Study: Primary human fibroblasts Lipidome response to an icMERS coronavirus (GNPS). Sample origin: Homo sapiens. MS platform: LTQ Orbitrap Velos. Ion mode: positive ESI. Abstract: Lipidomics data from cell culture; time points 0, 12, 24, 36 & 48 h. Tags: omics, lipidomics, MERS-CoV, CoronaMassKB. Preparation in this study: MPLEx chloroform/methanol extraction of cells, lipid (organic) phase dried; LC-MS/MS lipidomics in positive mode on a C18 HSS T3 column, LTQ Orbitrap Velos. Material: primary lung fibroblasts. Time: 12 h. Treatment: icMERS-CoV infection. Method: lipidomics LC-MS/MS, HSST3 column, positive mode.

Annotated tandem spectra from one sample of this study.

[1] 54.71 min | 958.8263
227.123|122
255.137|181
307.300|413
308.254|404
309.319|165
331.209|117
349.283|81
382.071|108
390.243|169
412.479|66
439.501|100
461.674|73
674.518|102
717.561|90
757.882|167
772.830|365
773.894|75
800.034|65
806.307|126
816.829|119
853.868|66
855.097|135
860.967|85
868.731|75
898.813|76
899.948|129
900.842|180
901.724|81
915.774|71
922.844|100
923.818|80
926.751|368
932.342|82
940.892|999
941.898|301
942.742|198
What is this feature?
Not annotated.

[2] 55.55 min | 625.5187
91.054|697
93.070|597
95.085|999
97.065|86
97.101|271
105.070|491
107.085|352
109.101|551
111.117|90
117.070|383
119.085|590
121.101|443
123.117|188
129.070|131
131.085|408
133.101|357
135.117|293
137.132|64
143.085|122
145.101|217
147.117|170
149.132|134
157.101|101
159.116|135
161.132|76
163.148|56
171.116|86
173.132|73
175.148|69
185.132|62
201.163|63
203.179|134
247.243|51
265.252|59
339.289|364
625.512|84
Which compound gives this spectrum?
Ion C41H69O4+, likely [M+H-H2O]+ of C41H70O5; structure open. Class: Glycerolipids. (p = 0.98).
Peaks:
- 625.512: C41H69O4+ (precursor)
- 339.289: C21H39O3+
- 265.252: C18H33O+
- 247.243: C18H31+
- 203.179: C15H23+
- 201.163: C15H21+
- 185.132: C14H17+
- 175.148: C13H19+
- 173.132: C13H17+
- 171.116: C13H15+
- 163.148: C12H19+
- 161.132: C12H17+
- 159.116: C12H15+
- 157.101: C12H13+
- 149.132: C11H17+
- 147.117: C11H15+
- 145.101: C11H13+
- 143.085: C11H11+
- 137.132: C10H17+
- 135.117: C10H15+
- 133.101: C10H13+
- 131.085: C10H11+
- 129.070: C10H9+
- 123.117: C9H15+
- 121.101: C9H13+
- 119.085: C9H11+
- 117.070: C9H9+
- 111.117: C8H15+
- 109.101: C8H13+
- 107.085: C8H11+
- 105.070: C8H9+
- 97.101: C7H13+
- 97.065: C6H9O+
- 95.085: C7H11+
- 93.070: C7H9+
- 91.054: C7H7+

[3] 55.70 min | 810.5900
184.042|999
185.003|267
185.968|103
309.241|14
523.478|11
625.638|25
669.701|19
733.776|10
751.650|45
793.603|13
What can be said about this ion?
Unknown.

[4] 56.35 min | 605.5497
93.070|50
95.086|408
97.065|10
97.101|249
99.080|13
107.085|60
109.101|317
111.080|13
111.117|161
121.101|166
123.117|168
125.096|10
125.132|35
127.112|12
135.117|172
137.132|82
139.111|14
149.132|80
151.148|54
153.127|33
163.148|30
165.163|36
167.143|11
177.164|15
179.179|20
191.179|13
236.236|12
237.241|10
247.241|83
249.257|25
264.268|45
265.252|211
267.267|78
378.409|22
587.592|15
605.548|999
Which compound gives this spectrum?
Ion C39H73O4+, likely [M+H-H2O]+ of C39H74O5; structure open. Class: Glycerolipids. (p = 0.95).
Peaks:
- 605.548: C39H73O4+ (precursor)
- 267.267: C18H35O+
- 265.252: C18H33O+
- 249.257: C18H33+
- 247.241: C18H31+
- 179.179: C13H23+
- 165.163: C12H21+
- 163.148: C12H19+
- 153.127: C10H17O+
- 151.148: C11H19+
- 149.132: C11H17+
- 137.132: C10H17+
- 135.117: C10H15+
- 125.132: C9H17+
- 123.117: C9H15+
- 121.101: C9H13+
- 111.117: C8H15+
- 109.101: C8H13+
- 107.085: C8H11+
- 97.101: C7H13+
- 95.086: C7H11+
- 93.070: C7H9+

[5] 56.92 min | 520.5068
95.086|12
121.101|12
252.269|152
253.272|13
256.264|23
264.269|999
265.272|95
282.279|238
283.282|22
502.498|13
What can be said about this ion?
Fragments are those of a ceramide. Mass fits Cer 18:1;O2/16:0, C34H67NO3, as [M+H-H2O]+.
Peaks:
- 282.279: C18H36NO+
- 264.269: C18H34N+
- 252.269: C17H34N+

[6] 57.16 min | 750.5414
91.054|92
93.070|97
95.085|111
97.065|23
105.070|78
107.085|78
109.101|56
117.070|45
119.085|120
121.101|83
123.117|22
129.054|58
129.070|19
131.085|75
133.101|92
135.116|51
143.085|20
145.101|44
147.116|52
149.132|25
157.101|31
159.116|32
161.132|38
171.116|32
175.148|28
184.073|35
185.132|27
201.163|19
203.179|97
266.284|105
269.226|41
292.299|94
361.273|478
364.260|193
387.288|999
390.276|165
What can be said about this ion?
Composition C43H77NO7P+; not identified further. Class: Glycerophospholipids. (p = 1.00).
Peaks:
- 387.288: C25H39O3+
- 364.260: C18H39NO4P+
- 361.273: C23H37O3+
- 292.299: C20H38N+
- 269.226: C20H29+
- 266.284: C18H36N+
- 203.179: C15H23+
- 147.116: C11H15+
- 145.101: C11H13+
- 135.116: C10H15+
- 133.101: C10H13+
- 131.085: C10H11+
- 129.054: C6H9O3+
- 121.101: C9H13+
- 119.085: C9H11+
- 117.070: C9H9+
- 109.101: C8H13+
- 107.085: C8H11+
- 105.070: C8H9+
- 95.085: C7H11+
- 93.070: C7H9+
- 91.054: C7H7+

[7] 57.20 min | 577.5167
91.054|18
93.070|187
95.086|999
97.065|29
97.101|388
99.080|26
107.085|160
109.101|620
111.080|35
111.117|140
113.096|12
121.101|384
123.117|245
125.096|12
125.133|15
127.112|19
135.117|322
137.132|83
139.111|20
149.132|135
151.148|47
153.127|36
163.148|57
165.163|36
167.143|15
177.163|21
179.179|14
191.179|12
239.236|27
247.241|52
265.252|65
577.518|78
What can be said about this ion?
Composition C37H69O4+; not identified further. Class: Glycerolipids. (p = 1.00).
Peaks:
- 577.518: C37H69O4+ (precursor)
- 265.252: C18H33O+
- 247.241: C18H31+
- 163.148: C12H19+
- 151.148: C11H19+
- 149.132: C11H17+
- 137.132: C10H17+
- 135.117: C10H15+
- 123.117: C9H15+
- 121.101: C9H13+
- 111.117: C8H15+
- 109.101: C8H13+
- 107.085: C8H11+
- 97.101: C7H13+
- 95.086: C7H11+
- 93.070: C7H9+

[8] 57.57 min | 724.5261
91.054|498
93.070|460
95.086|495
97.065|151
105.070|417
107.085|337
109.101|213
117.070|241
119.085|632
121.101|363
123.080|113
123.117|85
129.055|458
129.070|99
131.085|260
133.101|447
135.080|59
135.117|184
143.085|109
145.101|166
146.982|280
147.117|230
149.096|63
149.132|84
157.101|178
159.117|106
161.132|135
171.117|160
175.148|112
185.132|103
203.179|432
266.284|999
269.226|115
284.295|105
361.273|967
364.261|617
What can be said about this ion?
Composition C41H75NO7P+; not identified further. Class: Glycerophospholipids. (p = 1.00).
Peaks:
- 361.273: C23H37O3+
- 284.295: C18H38NO+
- 269.226: C20H29+
- 266.284: C18H36N+
- 203.179: C15H23+
- 185.132: C14H17+
- 175.148: C13H19+
- 171.117: C13H15+
- 161.132: C12H17+
- 159.117: C12H15+
- 157.101: C12H13+
- 149.132: C11H17+
- 149.096: C10H13O+
- 147.117: C11H15+
- 145.101: C11H13+
- 143.085: C11H11+
- 135.117: C10H15+
- 135.080: C9H11O+
- 133.101: C10H13+
- 131.085: C10H11+
- 129.070: C10H9+
- 129.055: C6H9O3+
- 123.117: C9H15+
- 123.080: C8H11O+
- 121.101: C9H13+
- 119.085: C9H11+
- 117.070: C9H9+
- 109.101: C8H13+
- 107.085: C8H11+
- 105.070: C8H9+
- 97.065: C6H9O+
- 95.086: C7H11+
- 93.070: C7H9+
- 91.054: C7H7+

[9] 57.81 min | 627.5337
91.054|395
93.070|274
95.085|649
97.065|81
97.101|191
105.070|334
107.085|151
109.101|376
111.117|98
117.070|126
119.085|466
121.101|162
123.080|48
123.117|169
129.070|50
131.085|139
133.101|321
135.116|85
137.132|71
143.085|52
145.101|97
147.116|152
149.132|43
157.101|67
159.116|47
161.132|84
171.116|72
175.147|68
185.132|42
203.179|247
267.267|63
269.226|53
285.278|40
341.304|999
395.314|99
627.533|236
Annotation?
Ion C41H71O4+, likely [M+H-H2O]+ of C41H72O5; structure open. Class: Glycerolipids. (p = 0.95).
Peaks:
- 627.533: C41H71O4+ (precursor)
- 395.314: C24H43O4+
- 341.304: C21H41O3+
- 285.278: C18H37O2+
- 269.226: C20H29+
- 267.267: C18H35O+
- 203.179: C15H23+
- 185.132: C14H17+
- 175.147: C13H19+
- 171.116: C13H15+
- 161.132: C12H17+
- 159.116: C12H15+
- 157.101: C12H13+
- 149.132: C11H17+
- 147.116: C11H15+
- 145.101: C11H13+
- 143.085: C11H11+
- 137.132: C10H17+
- 135.116: C10H15+
- 133.101: C10H13+
- 131.085: C10H11+
- 129.070: C10H9+
- 123.117: C9H15+
- 123.080: C8H11O+
- 121.101: C9H13+
- 119.085: C9H11+
- 117.070: C9H9+
- 111.117: C8H15+
- 109.101: C8H13+
- 107.085: C8H11+
- 105.070: C8H9+
- 97.101: C7H13+
- 97.065: C6H9O+
- 95.085: C7H11+
- 93.070: C7H9+
- 91.054: C7H7+

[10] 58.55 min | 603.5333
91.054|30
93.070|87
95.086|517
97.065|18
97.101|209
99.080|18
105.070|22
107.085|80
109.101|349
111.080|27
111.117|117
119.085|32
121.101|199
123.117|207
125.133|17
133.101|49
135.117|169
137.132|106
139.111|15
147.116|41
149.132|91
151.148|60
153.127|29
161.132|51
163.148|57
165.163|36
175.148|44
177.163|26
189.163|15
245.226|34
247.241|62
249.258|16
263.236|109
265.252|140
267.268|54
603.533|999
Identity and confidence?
Ion C39H71O4+, likely [M+H-H2O]+ of C39H72O5; structure open. Class: Glycerolipids. (p = 0.92).
Peaks:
- 603.533: C39H71O4+ (precursor)
- 267.268: C18H35O+
- 265.252: C18H33O+
- 263.236: C18H31O+
- 247.241: C18H31+
- 245.226: C18H29+
- 177.163: C13H21+
- 175.148: C13H19+
- 165.163: C12H21+
- 163.148: C12H19+
- 161.132: C12H17+
- 153.127: C10H17O+
- 151.148: C11H19+
- 149.132: C11H17+
- 147.116: C11H15+
- 137.132: C10H17+
- 135.117: C10H15+
- 133.101: C10H13+
- 123.117: C9H15+
- 121.101: C9H13+
- 119.085: C9H11+
- 111.117: C8H15+
- 111.080: C7H11O+
- 109.101: C8H13+
- 107.085: C8H11+
- 105.070: C8H9+
- 97.101: C7H13+
- 95.086: C7H11+
- 93.070: C7H9+
- 91.054: C7H7+

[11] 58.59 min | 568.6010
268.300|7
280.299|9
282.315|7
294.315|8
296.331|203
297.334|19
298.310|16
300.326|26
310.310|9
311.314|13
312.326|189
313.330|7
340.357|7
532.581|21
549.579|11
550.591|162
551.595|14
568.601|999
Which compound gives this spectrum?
Ion C37H78NO2+, likely [M+H]+ of C37H77NO2; structure open. (p = 0.86).
Peaks:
- 568.601: C37H78NO2+ (precursor)
- 550.591: C37H76NO+
- 532.581: C37H74N+
- 312.326: C20H42NO+
- 310.310: C20H40NO+
- 300.326: C19H42NO+
- 298.310: C19H40NO+
- 296.331: C20H42N+
- 280.299: C19H38N+
Candidates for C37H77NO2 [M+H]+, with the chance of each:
- 1-[2-hydroxyoctadecyl(methyl)amino]octadecan-2-ol, CCCCCCCCCCCCCCCCC(O)CN(C)CC(O)CCCCCCCCCCCCCCCC: 0.24
- CCCCCCCCCCCCCCCCCC[N+](C)([O-])CC(O)CCCCCCCCCCCCCCCC (in silico): 0.06
- not listed: 0.70

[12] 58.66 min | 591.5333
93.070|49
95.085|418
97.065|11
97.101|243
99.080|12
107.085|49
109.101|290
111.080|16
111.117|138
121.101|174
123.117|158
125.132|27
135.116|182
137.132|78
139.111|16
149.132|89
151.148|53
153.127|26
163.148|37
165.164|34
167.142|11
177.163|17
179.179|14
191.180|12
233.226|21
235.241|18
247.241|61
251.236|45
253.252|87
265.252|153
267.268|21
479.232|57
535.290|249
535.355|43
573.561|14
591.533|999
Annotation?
Ion C38H71O4+, likely [M+H-H2O]+ of C38H72O5; structure open. Class: Glycerolipids. (p = 0.94).
Peaks:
- 591.533: C38H71O4+ (precursor)
- 267.268: C18H35O+
- 265.252: C18H33O+
- 253.252: C17H33O+
- 251.236: C17H31O+
- 247.241: C18H31+
- 235.241: C17H31+
- 233.226: C17H29+
- 165.164: C12H21+
- 163.148: C12H19+
- 153.127: C10H17O+
- 151.148: C11H19+
- 149.132: C11H17+
- 137.132: C10H17+
- 135.116: C10H15+
- 125.132: C9H17+
- 123.117: C9H15+
- 121.101: C9H13+
- 111.117: C8H15+
- 109.101: C8H13+
- 107.085: C8H11+
- 97.101: C7H13+
- 95.085: C7H11+
- 93.070: C7H9+

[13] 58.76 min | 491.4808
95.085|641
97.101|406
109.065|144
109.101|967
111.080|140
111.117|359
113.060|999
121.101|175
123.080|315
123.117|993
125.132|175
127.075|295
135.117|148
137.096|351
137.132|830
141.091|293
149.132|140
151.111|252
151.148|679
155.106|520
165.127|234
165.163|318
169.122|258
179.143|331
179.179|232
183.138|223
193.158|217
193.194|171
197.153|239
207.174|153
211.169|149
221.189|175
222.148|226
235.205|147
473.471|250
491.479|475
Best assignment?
Ion formula probably C33H63O2+. (p = 0.79).
Peaks:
- 491.479: C33H63O2+ (precursor)
- 473.471: C33H61O+
- 235.205: C16H27O+
- 221.189: C15H25O+
- 211.169: C13H23O2+
- 207.174: C14H23O+
- 197.153: C12H21O2+
- 193.194: C14H25+
- 193.158: C13H21O+
- 183.138: C11H19O2+
- 179.179: C13H23+
- 179.143: C12H19O+
- 169.122: C10H17O2+
- 165.163: C12H21+
- 165.127: C11H17O+
- 155.106: C9H15O2+
- 151.148: C11H19+
- 151.111: C10H15O+
- 149.132: C11H17+
- 141.091: C8H13O2+
- 137.132: C10H17+
- 137.096: C9H13O+
- 135.117: C10H15+
- 127.075: C7H11O2+
- 125.132: C9H17+
- 123.117: C9H15+
- 123.080: C8H11O+
- 121.101: C9H13+
- 113.060: C6H9O2+
- 111.117: C8H15+
- 111.080: C7H11O+
- 109.101: C8H13+
- 109.065: C7H9O+
- 97.101: C7H13+
- 95.085: C7H11+

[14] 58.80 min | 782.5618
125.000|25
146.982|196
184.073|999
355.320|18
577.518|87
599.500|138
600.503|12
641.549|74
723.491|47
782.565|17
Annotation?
Composition C42H82NNaO8P+; not identified further. Class: Glycerophospholipids. (p = 0.97).
Peaks:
- 782.565: C42H82NNaO8P+ (precursor)
- 723.491: C39H73NaO8P+
- 641.549: C40H74NaO4+
- 146.982: C2H5NaO4P+

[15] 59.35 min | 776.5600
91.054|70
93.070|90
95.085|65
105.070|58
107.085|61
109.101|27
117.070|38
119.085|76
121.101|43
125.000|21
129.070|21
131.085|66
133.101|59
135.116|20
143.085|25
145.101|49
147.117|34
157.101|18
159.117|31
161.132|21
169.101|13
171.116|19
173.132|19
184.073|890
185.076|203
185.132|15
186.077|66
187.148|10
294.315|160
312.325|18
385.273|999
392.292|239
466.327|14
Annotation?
Composition C45H79NO7P+; not identified further. Class: Glycerophospholipids. (p = 0.99).
Peaks:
- 294.315: C20H40N+
- 184.073: C5H15NO4P+
- 145.101: C11H13+
- 133.101: C10H13+
- 131.085: C10H11+
- 121.101: C9H13+
- 119.085: C9H11+
- 107.085: C8H11+
- 105.070: C8H9+
- 95.085: C7H11+
- 93.070: C7H9+
- 91.054: C7H7+

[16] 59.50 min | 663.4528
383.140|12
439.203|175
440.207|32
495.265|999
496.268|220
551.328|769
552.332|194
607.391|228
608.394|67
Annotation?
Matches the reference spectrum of Tris(2,4-di-tert-butylphenyl)phosphate. Formula C42H63O4P, ion [M+H]+, structure c1c(C(C)(C)C)ccc(OP(=O)(Oc2ccc(C(C)(C)C)cc2C(C)(C)C)Oc2ccc(C(C)(C)C)cc2C(C)(C)C)c1C(C)(C)C. Isomers are not excluded. (Organic acids and derivatives / Organic phosphoric acids and derivatives).
Peaks:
- 607.391: C38H56O4P+
- 551.328: C34H48O4P+
- 495.265: C30H40O4P+
- 439.203: C26H32O4P+
- 383.140: C22H24O4P+

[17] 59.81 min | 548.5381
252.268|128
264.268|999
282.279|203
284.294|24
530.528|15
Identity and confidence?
[M+H-H2O]+ of Cer 18:1;O2/18:0, C36H71NO3 (rule-based lipid annotation).
Peaks:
- 282.279: C18H36NO+
- 264.268: C18H34N+
- 252.268: C17H34N+

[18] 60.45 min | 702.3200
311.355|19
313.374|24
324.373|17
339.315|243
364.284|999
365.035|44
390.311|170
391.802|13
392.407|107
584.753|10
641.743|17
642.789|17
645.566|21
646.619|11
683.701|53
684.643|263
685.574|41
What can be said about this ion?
Not annotated.
